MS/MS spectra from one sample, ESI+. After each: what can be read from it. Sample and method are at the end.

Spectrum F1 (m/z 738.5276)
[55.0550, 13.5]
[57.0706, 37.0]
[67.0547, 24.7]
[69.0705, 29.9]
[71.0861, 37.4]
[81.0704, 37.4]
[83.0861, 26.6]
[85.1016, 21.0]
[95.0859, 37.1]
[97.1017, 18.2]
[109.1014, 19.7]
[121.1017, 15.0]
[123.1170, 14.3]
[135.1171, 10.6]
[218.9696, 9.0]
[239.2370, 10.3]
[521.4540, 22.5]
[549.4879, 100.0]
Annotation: PG 32:1, C38H73O10P, [M+NH4]+; phosphatidylglycerol (or its isomer BMP) by its class-specific fragments. Only the total of carbons and double bonds is known. RT = 10.1 min.
Fragment ions: 549.4879 = C35H65O4+; 239.2370 = C16H31O+; 218.9696 = C6H4O7P+; 135.1171 = C10H15+; 123.1170 = C9H15+; 121.1017 = C9H13+; 109.1014 = C8H13+; 97.1017 = C7H13+; 95.0859 = C7H11+; 85.1016 = C6H13+; 83.0861 = C6H11+; 81.0704 = C6H9+; 71.0861 = C5H11+; 69.0705 = C5H9+; 67.0547 = C5H7+; 57.0706 = C4H9+; 55.0550 = C4H7+

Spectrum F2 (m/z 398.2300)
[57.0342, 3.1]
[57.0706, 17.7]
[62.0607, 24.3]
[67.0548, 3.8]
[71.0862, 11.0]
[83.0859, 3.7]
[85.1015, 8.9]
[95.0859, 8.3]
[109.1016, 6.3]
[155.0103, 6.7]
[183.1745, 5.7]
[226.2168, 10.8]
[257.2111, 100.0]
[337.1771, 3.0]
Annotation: Lipid: LPE 12:0 (C17H36NO7P, [M+H]+). Branching and the place of the chain on the backbone are not determined. RT = 8.5 min.
Fragment ions: 257.2111 = C15H29O3+; 226.2168 = C14H28NO+; 183.1745 = C12H23O+; 155.0103 = C3H8O5P+; 109.1016 = C8H13+; 95.0859 = C7H11+; 85.1015 = C6H13+; 71.0862 = C5H11+; 62.0607 = C2H8NO+; 57.0706 = C4H9+

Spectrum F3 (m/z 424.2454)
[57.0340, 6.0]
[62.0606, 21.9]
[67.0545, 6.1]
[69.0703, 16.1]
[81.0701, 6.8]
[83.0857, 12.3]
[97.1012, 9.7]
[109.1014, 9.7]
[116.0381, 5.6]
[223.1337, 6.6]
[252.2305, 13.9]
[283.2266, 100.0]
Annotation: LPE 14:1, C19H38NO7P, [M+H]+; lysophosphatidylethanolamine by its class-specific fragments. RT = 8.9 min.
Fragment ions: 283.2266 = C17H31O3+; 223.1337 = C13H19O3+; 109.1014 = C8H13+; 97.1012 = C7H13+; 83.0857 = C6H11+; 81.0701 = C6H9+; 69.0703 = C5H9+; 67.0545 = C5H7+; 62.0606 = C2H8NO+; 57.0340 = C3H5O+

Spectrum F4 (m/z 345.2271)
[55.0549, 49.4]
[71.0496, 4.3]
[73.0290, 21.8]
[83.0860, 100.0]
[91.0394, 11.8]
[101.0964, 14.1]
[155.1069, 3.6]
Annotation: Composition C18H33O6+; not identified further. RT = 9.2 min.
Fragment ions: 101.0964 = C6H13O+; 91.0394 = C3H7O3+; 83.0860 = C6H11+; 73.0290 = C3H5O2+; 71.0496 = C4H7O+; 55.0549 = C4H7+

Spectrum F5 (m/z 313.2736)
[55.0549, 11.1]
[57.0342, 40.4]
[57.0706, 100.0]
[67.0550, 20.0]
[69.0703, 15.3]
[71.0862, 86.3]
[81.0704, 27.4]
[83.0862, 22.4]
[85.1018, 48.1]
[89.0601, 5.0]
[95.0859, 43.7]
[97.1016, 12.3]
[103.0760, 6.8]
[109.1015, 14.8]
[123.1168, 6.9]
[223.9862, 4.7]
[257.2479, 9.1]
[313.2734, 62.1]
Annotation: Composition C19H37O3+; not identified further. Likely class: Glycerolipids. RT = 9.4 min.
Fragment ions: 313.2734 = C19H37O3+ (precursor); 257.2479 = C16H33O2+; 123.1168 = C9H15+; 109.1015 = C8H13+; 103.0760 = C5H11O2+; 97.1016 = C7H13+; 95.0859 = C7H11+; 85.1018 = C6H13+; 83.0862 = C6H11+; 81.0704 = C6H9+; 71.0862 = C5H11+; 69.0703 = C5H9+; 67.0550 = C5H7+; 57.0706 = C4H9+; 57.0342 = C3H5O+; 55.0549 = C4H7+

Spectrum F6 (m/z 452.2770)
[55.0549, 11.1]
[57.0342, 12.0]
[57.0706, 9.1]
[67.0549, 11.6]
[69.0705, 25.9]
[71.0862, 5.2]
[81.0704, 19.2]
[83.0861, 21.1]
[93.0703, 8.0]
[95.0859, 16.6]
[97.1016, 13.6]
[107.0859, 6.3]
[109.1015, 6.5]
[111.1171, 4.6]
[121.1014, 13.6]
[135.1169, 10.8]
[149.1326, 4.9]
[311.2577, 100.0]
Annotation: [M+H]+ of LPE 16:1, C21H42NO7P (rule-based lipid annotation). RT = 9.8 min.
Fragment ions: 149.1326 = C11H17+; 135.1169 = C10H15+; 121.1014 = C9H13+; 111.1171 = C8H15+; 109.1015 = C8H13+; 107.0859 = C8H11+; 97.1016 = C7H13+; 95.0859 = C7H11+; 93.0703 = C7H9+; 83.0861 = C6H11+; 81.0704 = C6H9+; 71.0862 = C5H11+; 69.0705 = C5H9+; 67.0549 = C5H7+; 57.0706 = C4H9+; 57.0342 = C3H5O+; 55.0549 = C4H7+

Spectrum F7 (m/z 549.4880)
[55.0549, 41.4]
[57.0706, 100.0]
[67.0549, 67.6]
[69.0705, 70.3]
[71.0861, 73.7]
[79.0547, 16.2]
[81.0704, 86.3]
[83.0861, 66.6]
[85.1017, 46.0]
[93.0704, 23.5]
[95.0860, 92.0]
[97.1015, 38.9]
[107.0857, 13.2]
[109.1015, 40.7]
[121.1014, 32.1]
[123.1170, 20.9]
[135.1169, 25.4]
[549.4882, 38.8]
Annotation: Composition C35H65O4+; not identified further. Likely class: Glycerolipids. RT = 8.9 min.
Fragment ions: 549.4882 = C35H65O4+ (precursor); 135.1169 = C10H15+; 123.1170 = C9H15+; 121.1014 = C9H13+; 109.1015 = C8H13+; 107.0857 = C8H11+; 97.1015 = C7H13+; 95.0860 = C7H11+; 93.0704 = C7H9+; 85.1017 = C6H13+; 83.0861 = C6H11+; 81.0704 = C6H9+; 79.0547 = C6H7+; 71.0861 = C5H11+; 69.0705 = C5H9+; 67.0549 = C5H7+; 57.0706 = C4H9+; 55.0549 = C4H7+

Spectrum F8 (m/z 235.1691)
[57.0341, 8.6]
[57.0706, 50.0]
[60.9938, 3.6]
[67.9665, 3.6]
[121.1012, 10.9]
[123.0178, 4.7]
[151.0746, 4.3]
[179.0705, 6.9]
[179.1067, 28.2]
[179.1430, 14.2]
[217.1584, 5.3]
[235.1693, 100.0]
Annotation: C15H23O2+; most likely C15H22O2 as [M+H]+. No structure assigned. RT = 9.3 min.
Fragment ions: 235.1693 = C15H23O2+ (precursor); 217.1584 = C15H21O+; 179.1430 = C12H19O+; 179.1067 = C11H15O2+; 121.1012 = C9H13+; 57.0706 = C4H9+; 57.0341 = C3H5O+

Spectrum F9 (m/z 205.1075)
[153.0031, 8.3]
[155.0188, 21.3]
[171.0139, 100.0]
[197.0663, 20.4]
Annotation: Unassigned. RT = 8.6 min

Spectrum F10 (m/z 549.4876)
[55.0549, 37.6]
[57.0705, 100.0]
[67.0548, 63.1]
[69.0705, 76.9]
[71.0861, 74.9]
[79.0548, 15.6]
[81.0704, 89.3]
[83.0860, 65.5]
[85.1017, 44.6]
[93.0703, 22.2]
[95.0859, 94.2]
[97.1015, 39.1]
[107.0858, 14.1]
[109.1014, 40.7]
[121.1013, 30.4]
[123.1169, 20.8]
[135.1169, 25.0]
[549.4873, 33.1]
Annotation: C35H65O4+; most likely C35H66O5 as [M+H-H2O]+. No structure assigned. RT = 10.1 min.
Fragment ions: 549.4873 = C35H65O4+ (precursor); 135.1169 = C10H15+; 123.1169 = C9H15+; 121.1013 = C9H13+; 109.1014 = C8H13+; 107.0858 = C8H11+; 97.1015 = C7H13+; 95.0859 = C7H11+; 93.0703 = C7H9+; 85.1017 = C6H13+; 83.0860 = C6H11+; 81.0704 = C6H9+; 79.0548 = C6H7+; 71.0861 = C5H11+; 69.0705 = C5H9+; 67.0548 = C5H7+; 57.0705 = C4H9+; 55.0549 = C4H7+

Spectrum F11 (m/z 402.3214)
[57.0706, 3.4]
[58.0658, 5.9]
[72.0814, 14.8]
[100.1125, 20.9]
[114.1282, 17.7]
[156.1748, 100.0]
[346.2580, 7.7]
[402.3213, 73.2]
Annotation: Composition C22H44NO5+; not identified further. RT = 8.3 min.
Fragment ions: 402.3213 = C22H44NO5+ (precursor); 156.1748 = C10H22N+; 114.1282 = C7H16N+; 100.1125 = C6H14N+; 72.0814 = C4H10N+; 58.0658 = C3H8N+

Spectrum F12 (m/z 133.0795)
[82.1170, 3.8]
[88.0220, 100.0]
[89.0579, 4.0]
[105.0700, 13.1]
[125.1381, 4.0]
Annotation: C5H13N2S+; most likely C5H12N2S as [M+H]+. No structure assigned. RT = 8.6 min.
Ranked candidates for C5H12N2S [M+H]+: Tetramethylthiourea, CN(C)C(=S)N(C)C, p=0.39; N,N'-Diethylthiourea, CCNC(=S)NCC, p=0.27; 3-ethyl-1,1-dimethylthiourea, CCNC(=S)N(C)C, p=0.08; not listed, p=0.26
Fragment ions: 88.0220 = C3H6NS+

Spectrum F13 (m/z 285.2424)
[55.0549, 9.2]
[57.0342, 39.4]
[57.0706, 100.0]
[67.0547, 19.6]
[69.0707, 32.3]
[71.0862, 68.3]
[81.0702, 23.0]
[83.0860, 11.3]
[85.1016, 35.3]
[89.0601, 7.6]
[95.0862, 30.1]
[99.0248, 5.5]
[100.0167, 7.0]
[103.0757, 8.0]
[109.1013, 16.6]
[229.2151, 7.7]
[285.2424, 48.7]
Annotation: Composition C17H33O3+; not identified further. RT = 9.5 min.
Fragment ions: 285.2424 = C17H33O3+ (precursor); 109.1013 = C8H13+; 103.0757 = C5H11O2+; 95.0862 = C7H11+; 85.1016 = C6H13+; 83.0860 = C6H11+; 81.0702 = C6H9+; 71.0862 = C5H11+; 69.0707 = C5H9+; 67.0547 = C5H7+; 57.0706 = C4H9+; 57.0342 = C3H5O+; 55.0549 = C4H7+

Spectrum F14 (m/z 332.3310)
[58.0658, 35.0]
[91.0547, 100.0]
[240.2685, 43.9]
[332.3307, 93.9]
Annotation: Benzyl-dimethyl-tetradecylammonium, CCCCCCCCCCCCCC[N+](C)(C)Cc1ccccc1 or a close isomer (C23H42N, [M]+). RT = 10.0 min.
Ranked candidates for C23H42N [M]+: Benzyl-dimethyl-tetradecylammonium, CCCCCCCCCCCCCC[N+](C)(C)Cc1ccccc1, p=0.97; not listed, p=0.03
Fragment ions: 332.3307 = C23H42N+ (precursor); 240.2685 = C16H34N+; 91.0547 = C7H7+; 58.0658 = C3H8N+

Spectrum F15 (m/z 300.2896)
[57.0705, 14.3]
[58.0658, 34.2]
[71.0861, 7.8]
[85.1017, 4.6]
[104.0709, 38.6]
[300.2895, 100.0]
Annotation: Composition C18H38NO2+; not identified further. RT = 9.8 min.
Ranked candidates: laurcetium, CCCCCCCCCCCC[N+](C)(C)CC(=O)OCC as [M]+, p=0.06; carboxymethyl-dimethyl-tetradecylazanium, CCCCCCCCCCCCCC[N+](C)(C)CC(=O)O as [M+H]+, p=0.04; not listed, p=0.90
Fragment ions: 300.2895 = C18H38NO2+ (precursor); 104.0709 = C4H10NO2+; 85.1017 = C6H13+; 71.0861 = C5H11+; 58.0658 = C3H8N+; 57.0705 = C4H9+

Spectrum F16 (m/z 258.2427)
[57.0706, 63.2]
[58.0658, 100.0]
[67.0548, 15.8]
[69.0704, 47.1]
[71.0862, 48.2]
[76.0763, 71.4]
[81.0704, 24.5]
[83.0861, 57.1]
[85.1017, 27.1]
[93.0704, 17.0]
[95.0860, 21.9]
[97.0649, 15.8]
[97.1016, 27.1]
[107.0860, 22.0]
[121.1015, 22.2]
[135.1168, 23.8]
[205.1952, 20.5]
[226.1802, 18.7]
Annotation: Composition C15H32NO2+; not identified further. RT = 8.9 min.
Fragment ions: 205.1952 = C15H25+; 135.1168 = C10H15+; 121.1015 = C9H13+; 107.0860 = C8H11+; 97.1016 = C7H13+; 97.0649 = C6H9O+; 95.0860 = C7H11+; 93.0704 = C7H9+; 85.1017 = C6H13+; 83.0861 = C6H11+; 81.0704 = C6H9+; 71.0862 = C5H11+; 69.0704 = C5H9+; 67.0548 = C5H7+; 57.0706 = C4H9+

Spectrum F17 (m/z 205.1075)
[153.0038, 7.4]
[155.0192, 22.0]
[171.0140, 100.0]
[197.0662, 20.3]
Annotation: Not annotated. RT = 8.4 min

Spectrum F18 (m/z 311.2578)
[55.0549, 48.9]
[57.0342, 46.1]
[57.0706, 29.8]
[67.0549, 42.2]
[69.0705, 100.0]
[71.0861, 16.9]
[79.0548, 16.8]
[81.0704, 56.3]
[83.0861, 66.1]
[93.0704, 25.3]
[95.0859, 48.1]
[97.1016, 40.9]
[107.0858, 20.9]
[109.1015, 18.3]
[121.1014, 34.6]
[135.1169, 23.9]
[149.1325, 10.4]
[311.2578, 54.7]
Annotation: Composition C19H35O3+; not identified further. RT = 9.8 min.
Fragment ions: 311.2578 = C19H35O3+ (precursor); 149.1325 = C11H17+; 135.1169 = C10H15+; 121.1014 = C9H13+; 109.1015 = C8H13+; 107.0858 = C8H11+; 97.1016 = C7H13+; 95.0859 = C7H11+; 93.0704 = C7H9+; 83.0861 = C6H11+; 81.0704 = C6H9+; 79.0548 = C6H7+; 71.0861 = C5H11+; 69.0705 = C5H9+; 67.0549 = C5H7+; 57.0706 = C4H9+; 57.0342 = C3H5O+; 55.0549 = C4H7+

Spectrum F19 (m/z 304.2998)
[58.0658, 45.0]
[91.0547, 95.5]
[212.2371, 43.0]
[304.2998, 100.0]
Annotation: Benzododecinium, CCCCCCCCCCCC[N+](C)(C)Cc1ccccc1 or a close isomer (C21H38N, [M]+). RT = 9.2 min.
Ranked candidates for C21H38N [M]+: Benzododecinium, CCCCCCCCCCCC[N+](C)(C)Cc1ccccc1, p=0.97; not listed, p=0.03
Fragment ions: 304.2998 = C21H38N+ (precursor); 212.2371 = C14H30N+; 91.0547 = C7H7+; 58.0658 = C3H8N+

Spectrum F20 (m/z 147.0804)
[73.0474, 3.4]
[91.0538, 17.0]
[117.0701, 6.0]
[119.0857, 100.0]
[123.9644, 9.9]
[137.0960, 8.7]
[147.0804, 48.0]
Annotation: Composition C10H11O+; not identified further. Likely class: Benzene and substituted derivatives. RT = 9.7 min.
Fragment ions: 147.0804 = C10H11O+ (precursor); 119.0857 = C9H11+; 117.0701 = C9H9+; 91.0538 = C7H7+

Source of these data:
Sample origin: Escherichia coli
Acquired on: Q Exactive HF
Preparation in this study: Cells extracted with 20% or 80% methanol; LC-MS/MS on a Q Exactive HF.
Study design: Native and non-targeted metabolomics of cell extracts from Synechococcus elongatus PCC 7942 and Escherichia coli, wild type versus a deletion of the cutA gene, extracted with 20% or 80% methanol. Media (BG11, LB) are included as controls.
Extract: 80% methanol
Genotype: cutA deletion
Study: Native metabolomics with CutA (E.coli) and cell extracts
Keywords: Native metabolomics, CutA
